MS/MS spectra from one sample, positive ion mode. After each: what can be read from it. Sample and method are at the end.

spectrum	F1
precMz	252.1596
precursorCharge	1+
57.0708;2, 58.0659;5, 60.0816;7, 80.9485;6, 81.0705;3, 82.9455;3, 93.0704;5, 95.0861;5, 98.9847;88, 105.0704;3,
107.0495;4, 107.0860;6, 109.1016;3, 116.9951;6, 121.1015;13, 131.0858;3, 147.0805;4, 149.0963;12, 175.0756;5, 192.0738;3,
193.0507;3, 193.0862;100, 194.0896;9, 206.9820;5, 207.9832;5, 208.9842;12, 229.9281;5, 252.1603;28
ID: Ion formula C14H22NO3+; adduct and structure open. tR 0.7 min.
Peak formulas, by exact mass: 252.1603 = C14H22NO3+ precursor | 193.0862 = C11H13O3+ | 175.0756 = C11H11O2+ | 149.0963 = C10H13O+ | 147.0805 = C10H11O+ | 121.1015 = C9H13+ | 107.0860 = C8H11+ | 95.0861 = C7H11+ | 93.0704 = C7H9+ | 60.0816 = C3H10N+ | 58.0659 = C3H8N+

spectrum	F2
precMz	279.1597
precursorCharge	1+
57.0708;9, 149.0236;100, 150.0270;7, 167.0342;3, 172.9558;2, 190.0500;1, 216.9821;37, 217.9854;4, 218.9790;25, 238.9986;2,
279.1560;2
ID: Likely formula C16H22O4 ([M+H]+, ion C16H23O4+). Class: Benzene and substituted derivatives. tR 3.2 min.
Possible structures for C16H22O4 [M+H]+ (probability): Diisobutyl phthalate, CC(C)COC(=O)c1ccccc1C(=O)OCC(C)C (30%) | Dibutyl phthalate, CCCCOC(=O)c1ccccc1C(=O)OCCCC (10%) | Octyl hydrogen phthalate, CCCCCCCCOC(=O)c1ccccc1C(=O)O (8%) | none of these (52%)
Peak formulas, by exact mass: 149.0236 = C8H5O3+ | 57.0708 = C4H9+

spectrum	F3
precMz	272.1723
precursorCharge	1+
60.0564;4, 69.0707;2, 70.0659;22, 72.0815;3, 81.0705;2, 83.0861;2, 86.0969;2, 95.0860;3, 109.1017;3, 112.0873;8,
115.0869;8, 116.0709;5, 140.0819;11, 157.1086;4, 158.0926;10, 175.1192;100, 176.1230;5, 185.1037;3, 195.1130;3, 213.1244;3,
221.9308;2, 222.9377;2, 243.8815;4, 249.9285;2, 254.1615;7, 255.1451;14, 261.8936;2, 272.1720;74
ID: Ion formula C11H22N5O3+; adduct and structure open. Class: Carboxylic acids and derivatives. tR 2.4 min.
Peak formulas, by exact mass: 272.1720 = C11H22N5O3+ precursor | 255.1451 = C11H19N4O3+ | 254.1615 = C11H20N5O2+ | 175.1192 = C6H15N4O2+ | 158.0926 = C6H12N3O2+ | 157.1086 = C6H13N4O+ | 140.0819 = C6H10N3O+ | 116.0709 = C5H10NO2+ | 115.0869 = C5H11N2O+ | 112.0873 = C5H10N3+ | 70.0659 = C4H8N+

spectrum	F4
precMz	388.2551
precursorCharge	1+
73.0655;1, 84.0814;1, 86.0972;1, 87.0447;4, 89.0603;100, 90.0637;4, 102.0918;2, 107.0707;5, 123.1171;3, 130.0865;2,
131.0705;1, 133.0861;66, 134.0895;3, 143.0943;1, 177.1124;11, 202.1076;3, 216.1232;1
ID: Octaethylene glycol, OCCOCCOCCOCCOCCOCCOCCOCCO; C16H34O9, [M+NH4]+. No standard was run. tR 2.7 min.
Possible structures for C16H34O9 [M+NH4]+ (probability): Octaethylene glycol, OCCOCCOCCOCCOCCOCCOCCOCCO (91%) | none of these (9%)
Peak formulas, by exact mass: 177.1124 = C8H17O4+ | 133.0861 = C6H13O3+ | 107.0707 = C4H11O3+ | 89.0603 = C4H9O2+

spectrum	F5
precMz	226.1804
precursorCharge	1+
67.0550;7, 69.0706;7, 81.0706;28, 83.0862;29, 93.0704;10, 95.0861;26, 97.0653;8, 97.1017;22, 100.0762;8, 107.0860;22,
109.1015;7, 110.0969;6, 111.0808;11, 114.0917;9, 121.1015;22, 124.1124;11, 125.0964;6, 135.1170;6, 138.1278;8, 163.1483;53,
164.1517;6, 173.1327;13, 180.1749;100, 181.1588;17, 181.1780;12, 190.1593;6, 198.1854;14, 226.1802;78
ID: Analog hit: Brassylic acid | O=C(O)CCCCCCCCCCCC(=O)O | [M+H-H2O]+ | delta -0.9840 | +HN -O. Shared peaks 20, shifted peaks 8. Ion formula C13H24NO2+. Treat the relationship as a lead only. tR 3.4 min.
Peak formulas, by exact mass: 226.1802 = C13H24NO2+ precursor | 190.1593 = C13H20N+ | 181.1588 = C12H21O+ | 180.1749 = C12H22N+ | 173.1327 = C13H17+ | 163.1483 = C12H19+ | 138.1278 = C9H16N+ | 135.1170 = C10H15+ | 125.0964 = C8H13O+ | 124.1124 = C8H14N+ | 121.1015 = C9H13+ | 114.0917 = C6H12NO+ | 111.0808 = C7H11O+ | 110.0969 = C7H12N+ | 109.1015 = C8H13+ | 107.0860 = C8H11+ | 100.0762 = C5H10NO+ | 97.1017 = C7H13+ | 97.0653 = C6H9O+ | 95.0861 = C7H11+ | 93.0704 = C7H9+ | 83.0862 = C6H11+ | 81.0706 = C6H9+

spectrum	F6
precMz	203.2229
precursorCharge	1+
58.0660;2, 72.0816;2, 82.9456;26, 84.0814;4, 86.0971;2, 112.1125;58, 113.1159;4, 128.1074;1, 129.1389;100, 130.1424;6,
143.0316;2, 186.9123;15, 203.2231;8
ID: [M+H]+ of Spermine (C10H26N4); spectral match. NCCCNCCCCNCCCN. tR 0.6 min.
Peak formulas, by exact mass: 203.2231 = C10H27N4+ precursor | 129.1389 = C7H17N2+ | 84.0814 = C5H10N+ | 72.0816 = C4H10N+ | 58.0660 = C3H8N+

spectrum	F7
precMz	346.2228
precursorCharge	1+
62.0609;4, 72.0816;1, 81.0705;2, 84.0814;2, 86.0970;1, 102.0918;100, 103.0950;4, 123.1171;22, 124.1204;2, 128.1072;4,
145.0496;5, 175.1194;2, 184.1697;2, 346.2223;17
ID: Likely formula C17H31NO6 ([M+H]+, ion C17H32NO6+). tR 2.5 min.
Possible structures for C17H31NO6 [M+H]+ (probability): CC1(C)CC(OC(=O)CCC(=O)OCCO)CC(C)(C)N1CCO (in silico) (16%) | CC1(C)CC(OCCOC(=O)CCC(=O)O)CC(C)(C)N1CCO (in silico) (5%) | none of these (79%)
Peak formulas, by exact mass: 346.2223 = C17H32NO6+ precursor | 145.0496 = C6H9O4+ | 128.1072 = C7H14NO+ | 123.1171 = C9H15+ | 102.0918 = C5H12NO+

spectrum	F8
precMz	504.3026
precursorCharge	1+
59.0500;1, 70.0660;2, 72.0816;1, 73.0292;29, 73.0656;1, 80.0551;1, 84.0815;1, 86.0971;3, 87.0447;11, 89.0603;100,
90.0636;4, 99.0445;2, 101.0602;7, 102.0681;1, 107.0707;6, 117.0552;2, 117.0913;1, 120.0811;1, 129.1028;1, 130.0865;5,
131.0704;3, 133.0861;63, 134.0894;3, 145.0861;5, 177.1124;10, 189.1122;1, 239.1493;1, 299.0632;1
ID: Likely formula C21H42O12 ([M+NH4]+, ion C21H46NO12+). Class: Carboxylic acids and derivatives. tR 2.9 min.
Peak formulas, by exact mass: 177.1124 = C8H17O4+ | 145.0861 = C7H13O3+ | 133.0861 = C6H13O3+ | 107.0707 = C4H11O3+ | 101.0602 = C5H9O2+ | 89.0603 = C4H9O2+ | 87.0447 = C4H7O2+ | 73.0292 = C3H5O2+

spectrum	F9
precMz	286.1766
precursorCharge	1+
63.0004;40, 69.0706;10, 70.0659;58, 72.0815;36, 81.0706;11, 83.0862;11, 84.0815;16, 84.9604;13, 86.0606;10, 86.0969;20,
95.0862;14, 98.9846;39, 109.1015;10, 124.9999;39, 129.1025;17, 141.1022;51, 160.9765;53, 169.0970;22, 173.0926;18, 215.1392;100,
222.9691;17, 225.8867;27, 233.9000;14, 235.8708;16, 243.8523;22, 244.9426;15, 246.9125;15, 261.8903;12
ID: Likely formula C13H23N3O4 ([M+H]+, ion C13H24N3O4+). tR 2.4 min.
Possible structures for C13H23N3O4 [M+H]+ (probability): Ala-Pro-Val, CC(N)C(=O)N1CCCC1C(=O)NC(C(=O)O)C(C)C (10%) | none of these (90%)
Peak formulas, by exact mass: 215.1392 = C10H19N2O3+ | 173.0926 = C7H13N2O3+ | 169.0970 = C8H13N2O2+ | 141.1022 = C7H13N2O+ | 129.1025 = C6H13N2O+ | 109.1015 = C8H13+ | 95.0862 = C7H11+ | 86.0969 = C5H12N+ | 86.0606 = C4H8NO+ | 84.0815 = C5H10N+ | 83.0862 = C6H11+ | 81.0706 = C6H9+ | 72.0815 = C4H10N+ | 70.0659 = C4H8N+ | 69.0706 = C5H9+

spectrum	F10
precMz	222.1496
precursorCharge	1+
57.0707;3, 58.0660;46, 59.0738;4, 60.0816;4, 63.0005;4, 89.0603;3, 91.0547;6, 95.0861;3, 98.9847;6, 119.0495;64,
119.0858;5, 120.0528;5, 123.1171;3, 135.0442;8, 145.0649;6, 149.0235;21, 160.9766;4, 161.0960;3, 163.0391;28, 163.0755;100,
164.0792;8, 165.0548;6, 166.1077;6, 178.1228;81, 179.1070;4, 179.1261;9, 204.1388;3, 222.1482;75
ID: Ion formula C13H20NO2+; adduct and structure open. tR 2.6 min.
Peak formulas, by exact mass: 222.1482 = C13H20NO2+ precursor | 179.1070 = C11H15O2+ | 178.1228 = C11H16NO+ | 163.0755 = C10H11O2+ | 145.0649 = C10H9O+ | 135.0442 = C8H7O2+ | 119.0858 = C9H11+ | 119.0495 = C8H7O+ | 91.0547 = C7H7+ | 60.0816 = C3H10N+ | 58.0660 = C3H8N+

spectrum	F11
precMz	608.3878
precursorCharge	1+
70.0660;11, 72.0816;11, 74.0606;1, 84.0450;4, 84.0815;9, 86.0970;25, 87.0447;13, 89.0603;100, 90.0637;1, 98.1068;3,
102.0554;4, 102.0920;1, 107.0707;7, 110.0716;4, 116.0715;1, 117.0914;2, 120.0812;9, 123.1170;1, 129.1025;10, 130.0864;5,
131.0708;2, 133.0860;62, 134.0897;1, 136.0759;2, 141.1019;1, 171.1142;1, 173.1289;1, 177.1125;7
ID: Ion formula C26H58NO14+; adduct and structure open. Class: Organooxygen compounds. tR 2.9 min.
Peak formulas, by exact mass: 177.1125 = C8H17O4+ | 133.0860 = C6H13O3+ | 107.0707 = C4H11O3+ | 89.0603 = C4H9O2+ | 87.0447 = C4H7O2+

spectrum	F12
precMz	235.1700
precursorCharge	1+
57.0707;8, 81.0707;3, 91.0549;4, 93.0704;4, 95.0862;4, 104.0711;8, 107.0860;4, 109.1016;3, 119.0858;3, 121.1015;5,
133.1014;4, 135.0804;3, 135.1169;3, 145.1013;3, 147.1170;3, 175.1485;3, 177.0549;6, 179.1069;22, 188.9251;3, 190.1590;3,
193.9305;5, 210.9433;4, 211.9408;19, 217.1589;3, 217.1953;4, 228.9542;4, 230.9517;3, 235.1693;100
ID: Ion formula C15H23O2+; adduct and structure open. tR 3.4 min.
Peak formulas, by exact mass: 235.1693 = C15H23O2+ precursor | 217.1589 = C15H21O+ | 179.1069 = C11H15O2+ | 175.1485 = C13H19+ | 147.1170 = C11H15+ | 145.1013 = C11H13+ | 135.1169 = C10H15+ | 135.0804 = C9H11O+ | 133.1014 = C10H13+ | 121.1015 = C9H13+ | 119.0858 = C9H11+ | 109.1016 = C8H13+ | 107.0860 = C8H11+ | 95.0862 = C7H11+ | 93.0704 = C7H9+ | 91.0549 = C7H7+ | 81.0707 = C6H9+ | 57.0707 = C4H9+

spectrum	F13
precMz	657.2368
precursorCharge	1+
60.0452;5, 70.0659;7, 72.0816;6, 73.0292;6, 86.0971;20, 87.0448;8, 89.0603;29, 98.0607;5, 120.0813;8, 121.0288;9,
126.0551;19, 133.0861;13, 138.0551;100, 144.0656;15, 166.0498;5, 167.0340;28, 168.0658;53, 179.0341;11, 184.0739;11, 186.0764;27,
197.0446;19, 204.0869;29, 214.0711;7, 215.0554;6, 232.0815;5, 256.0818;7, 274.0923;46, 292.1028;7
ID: Ion formula C25H41N2O18+; adduct and structure open. tR 3.2 min.
Peak formulas, by exact mass: 292.1028 = C11H18NO8+ | 274.0923 = C11H16NO7+ | 256.0818 = C11H14NO6+ | 232.0815 = C9H14NO6+ | 215.0554 = C9H11O6+ | 214.0711 = C9H12NO5+ | 204.0869 = C8H14NO5+ | 197.0446 = C9H9O5+ | 186.0764 = C8H12NO4+ | 184.0739 = C9H12O4+• | 179.0341 = C9H7O4+ | 168.0658 = C8H10NO3+ | 167.0340 = C8H7O4+ | 166.0498 = C8H8NO3+ | 144.0656 = C6H10NO3+ | 138.0551 = C7H8NO2+ | 133.0861 = C6H13O3+ | 126.0551 = C6H8NO2+ | 121.0288 = C7H5O2+ | 120.0813 = C8H10N+ | 98.0607 = C5H8NO+ | 89.0603 = C4H9O2+ | 87.0448 = C4H7O2+ | 86.0971 = C5H12N+ | 73.0292 = C3H5O2+ | 72.0816 = C4H10N+ | 70.0659 = C4H8N+ | 60.0452 = C2H6NO+

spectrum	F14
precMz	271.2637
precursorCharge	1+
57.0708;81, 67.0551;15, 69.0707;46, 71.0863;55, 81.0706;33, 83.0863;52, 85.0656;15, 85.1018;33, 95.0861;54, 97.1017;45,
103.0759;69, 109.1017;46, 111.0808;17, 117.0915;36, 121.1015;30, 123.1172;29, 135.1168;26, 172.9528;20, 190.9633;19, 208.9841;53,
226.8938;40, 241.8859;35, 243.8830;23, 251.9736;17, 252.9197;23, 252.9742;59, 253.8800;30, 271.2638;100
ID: Likely formula C17H34O2 ([M+H]+, ion C17H35O2+). tR 0.9 min.
Peak formulas, by exact mass: 271.2638 = C17H35O2+ precursor | 135.1168 = C10H15+ | 123.1172 = C9H15+ | 121.1015 = C9H13+ | 117.0915 = C6H13O2+ | 111.0808 = C7H11O+ | 109.1017 = C8H13+ | 103.0759 = C5H11O2+ | 97.1017 = C7H13+ | 95.0861 = C7H11+ | 85.1018 = C6H13+ | 85.0656 = C5H9O+ | 83.0863 = C6H11+ | 81.0706 = C6H9+ | 71.0863 = C5H11+ | 69.0707 = C5H9+ | 67.0551 = C5H7+ | 57.0708 = C4H9+

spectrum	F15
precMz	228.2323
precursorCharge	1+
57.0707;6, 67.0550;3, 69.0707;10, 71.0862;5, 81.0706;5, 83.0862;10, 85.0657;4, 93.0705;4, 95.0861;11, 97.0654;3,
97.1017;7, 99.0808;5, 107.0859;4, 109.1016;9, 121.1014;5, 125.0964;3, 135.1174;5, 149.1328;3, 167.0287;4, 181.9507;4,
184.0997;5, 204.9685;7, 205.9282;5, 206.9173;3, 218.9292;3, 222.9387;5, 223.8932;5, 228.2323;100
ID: Ion formula C14H30NO+; adduct and structure open. tR 0.4 min.
Peak formulas, by exact mass: 228.2323 = C14H30NO+ precursor | 125.0964 = C8H13O+ | 121.1014 = C9H13+ | 109.1016 = C8H13+ | 107.0859 = C8H11+ | 99.0808 = C6H11O+ | 97.1017 = C7H13+ | 97.0654 = C6H9O+ | 95.0861 = C7H11+ | 93.0705 = C7H9+ | 85.0657 = C5H9O+ | 83.0862 = C6H11+ | 81.0706 = C6H9+ | 71.0862 = C5H11+ | 69.0707 = C5H9+ | 67.0550 = C5H7+ | 57.0707 = C4H9+

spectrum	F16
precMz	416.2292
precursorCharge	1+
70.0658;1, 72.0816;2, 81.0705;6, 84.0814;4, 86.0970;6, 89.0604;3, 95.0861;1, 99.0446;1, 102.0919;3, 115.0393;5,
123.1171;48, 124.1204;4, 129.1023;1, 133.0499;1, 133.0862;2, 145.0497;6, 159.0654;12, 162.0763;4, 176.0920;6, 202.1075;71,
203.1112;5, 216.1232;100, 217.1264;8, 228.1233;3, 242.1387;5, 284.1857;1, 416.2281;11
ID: Likely formula C20H33NO8 ([M+H]+, ion C20H34NO8+). tR 2.8 min.
Peak formulas, by exact mass: 416.2281 = C20H34NO8+ precursor | 242.1387 = C12H20NO4+ | 216.1232 = C10H18NO4+ | 202.1075 = C9H16NO4+ | 176.0920 = C7H14NO4+ | 159.0654 = C7H11O4+ | 145.0497 = C6H9O4+ | 123.1171 = C9H15+ | 115.0393 = C5H7O3+ | 86.0970 = C5H12N+ | 84.0814 = C5H10N+ | 81.0705 = C6H9+

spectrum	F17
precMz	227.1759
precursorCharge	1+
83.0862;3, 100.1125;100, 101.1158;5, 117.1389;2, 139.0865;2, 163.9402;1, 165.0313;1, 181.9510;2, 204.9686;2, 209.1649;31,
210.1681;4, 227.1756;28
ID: Ion formula C12H23N2O2+; adduct and structure open. tR 2.7 min.
Peak formulas, by exact mass: 227.1756 = C12H23N2O2+ precursor | 209.1649 = C12H21N2O+ | 100.1125 = C6H14N+

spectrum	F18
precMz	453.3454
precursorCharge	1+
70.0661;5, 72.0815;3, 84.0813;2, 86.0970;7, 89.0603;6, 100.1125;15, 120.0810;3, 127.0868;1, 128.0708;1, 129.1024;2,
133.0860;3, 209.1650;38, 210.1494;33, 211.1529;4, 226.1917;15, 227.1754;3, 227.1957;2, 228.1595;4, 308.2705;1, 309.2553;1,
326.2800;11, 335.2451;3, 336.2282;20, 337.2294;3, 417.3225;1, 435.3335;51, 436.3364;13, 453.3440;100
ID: Ion formula C24H45N4O4+; adduct and structure open. Class: Lactams. tR 2.9 min.
Peak formulas, by exact mass: 453.3440 = C24H45N4O4+ precursor | 435.3335 = C24H43N4O3+ | 336.2282 = C18H30N3O3+ | 335.2451 = C18H31N4O2+ | 326.2800 = C18H36N3O2+ | 228.1595 = C12H22NO3+ | 227.1754 = C12H23N2O2+ | 226.1917 = C12H24N3O+ | 210.1494 = C12H20NO2+ | 209.1650 = C12H21N2O+ | 129.1024 = C6H13N2O+ | 120.0810 = C8H10N+ | 100.1125 = C6H14N+ | 86.0970 = C5H12N+ | 84.0813 = C5H10N+ | 72.0815 = C4H10N+ | 70.0661 = C4H8N+

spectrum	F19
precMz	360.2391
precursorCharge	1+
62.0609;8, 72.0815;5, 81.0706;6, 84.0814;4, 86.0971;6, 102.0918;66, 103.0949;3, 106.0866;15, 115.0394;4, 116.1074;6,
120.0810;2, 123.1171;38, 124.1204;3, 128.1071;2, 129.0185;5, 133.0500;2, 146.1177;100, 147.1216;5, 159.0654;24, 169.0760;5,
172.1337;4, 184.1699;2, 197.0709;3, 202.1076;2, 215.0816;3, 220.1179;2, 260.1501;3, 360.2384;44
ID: Likely formula C18H33NO6 ([M+H]+, ion C18H34NO6+). tR 2.8 min.
Possible structures for C18H33NO6 [M+H]+ (probability): COC(=O)CCC(=O)OC1CC(C)(C)N(OCC(C)(C)O)C(C)(C)C1 (4%) | CC(C)(O)CON1C(C)(C)CC(OC(=O)CCCC(=O)O)CC1(C)C (3%) | CC1(C)CC(O)CC(C)(C)N1CCOCCOC(=O)CCCC(=O)O (in silico) (3%) | none of these (90%)
Peak formulas, by exact mass: 360.2384 = C18H34NO6+ precursor | 159.0654 = C7H11O4+ | 146.1177 = C7H16NO2+ | 129.0185 = C5H5O4+ | 123.1171 = C9H15+ | 116.1074 = C6H14NO+ | 115.0394 = C5H7O3+ | 106.0866 = C4H12NO2+ | 102.0918 = C5H12NO+ | 86.0971 = C5H12N+ | 81.0706 = C6H9+ | 72.0815 = C4H10N+ | 62.0609 = C2H8NO+

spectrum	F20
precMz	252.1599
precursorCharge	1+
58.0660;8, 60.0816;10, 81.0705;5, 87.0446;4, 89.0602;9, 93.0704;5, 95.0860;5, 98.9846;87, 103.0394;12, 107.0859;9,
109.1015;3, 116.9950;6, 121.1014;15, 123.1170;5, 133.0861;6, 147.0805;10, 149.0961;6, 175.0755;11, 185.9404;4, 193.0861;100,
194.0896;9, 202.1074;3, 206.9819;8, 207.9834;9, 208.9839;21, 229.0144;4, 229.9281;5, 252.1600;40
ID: Ion formula C14H22NO3+; adduct and structure open. tR 2.5 min.
Peak formulas, by exact mass: 252.1600 = C14H22NO3+ precursor | 193.0861 = C11H13O3+ | 175.0755 = C11H11O2+ | 149.0961 = C10H13O+ | 147.0805 = C10H11O+ | 123.1170 = C9H15+ | 121.1014 = C9H13+ | 107.0859 = C8H11+ | 103.0394 = C4H7O3+ | 95.0860 = C7H11+ | 93.0704 = C7H9+ | 87.0446 = C4H7O2+ | 81.0705 = C6H9+ | 60.0816 = C3H10N+ | 58.0660 = C3H8N+

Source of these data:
Mass spectrometer: Q Exactive Plus
This injection: run type: pooled QC
Title: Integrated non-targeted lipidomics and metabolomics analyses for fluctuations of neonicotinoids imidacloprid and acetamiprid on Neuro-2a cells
